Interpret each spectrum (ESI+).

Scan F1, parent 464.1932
strong (>30%): 149.0238 [C8H5O3+] 149.0609 [C9H9O2+] 193.0874 [C11H13O3+]
medium (5-30%): 89.0601 [C4H9O2+] 105.0333 [C7H5O+] 150.0655 237.0774 [C12H13O5+] 353.2467 371.2572 461.3050
weak (<5%): 95.0869 [C7H11+] 157.0942 193.0498 293.7162 299.1457 [C22H19O+] 361.2186 381.1046 429.3000
Identity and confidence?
Likely formula C23H26O9 ([M+NH4]+, ion C23H30NO9+). Class: Benzene and substituted derivatives. Estimated probability 0.95. Observed at 3.9 min.
Structure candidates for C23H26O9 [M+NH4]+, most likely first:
O=C(OCCOCCOC(=O)c1ccccc1C(=O)OCCOCCO)c1ccccc1 (in silico) (23%)
none of these (77%)

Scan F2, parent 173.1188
strong (>30%): 95.0851 [C7H11+ (loss of C2H6O3)] 155.1074 [C9H15O2+ (loss of H2O)]
medium (5-30%): 85.0632 93.0701 [C7H9+ (loss of C2H8O3)] 101.0595 [C5H9O2+ (loss of C4H8O)] 109.1013 [C8H13+ (loss of CH2O2 + H2O)] 113.0606 [C6H9O2+ (loss of C3H8O)] 137.0970 [C9H13O+ (loss of 2 H2O)] 156.1094
weak (<5%): 99.0812 119.0072 119.0884 127.1124 [C8H15O+ (loss of CH2O2)] 128.1482 131.0880 149.9411
Identity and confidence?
Likely formula C9H16O3 ([M+H]+, ion C9H17O3+). Estimated probability 0.93. Observed at 3.4 min.
Structure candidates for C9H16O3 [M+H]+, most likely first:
4-oxononanoic acid, CCCCCC(=O)CCC(=O)O (20%)
6-(2-hydroxybutyl)oxan-2-one, CCC(O)CC1CCCC(=O)O1 (6%)
none of these (74%)

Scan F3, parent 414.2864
strong (>30%): 414.2878 [precursor]
medium (5-30%): 85.0297 [C4H5O2+]
weak (<5%): 83.0860 [C6H11+] 95.0864 [C7H11+] 107.0842 109.0643 111.0825 121.1032 137.0977 [C9H13O+] 144.1022 [C7H14NO2+] 153.0905 167.0733 [C12H9N+•] 175.1530 321.2096 [C19H29O4+ (loss of C3H11NO2)] 337.2023 [C19H29O5+ (loss of C3H11NO)] 398.2902 412.2440 412.2777
What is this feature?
Fragments are those of a acylcarnitine. Mass fits CAR 15:2;O2, C22H39NO6, as [M+H]+. Observed at 3.1 min.

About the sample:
Sample origin: Homo sapiens
Acquired on: maXis
Treatment: antibiotic use: <1 month
Cesarean delivery: No
Material: stool
Clinical group: rotavirus vaccine responder
Extract: 90% ethanol
Study: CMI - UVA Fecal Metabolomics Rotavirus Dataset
Keywords: CMI, GNPS, Fecal, Metabolomics
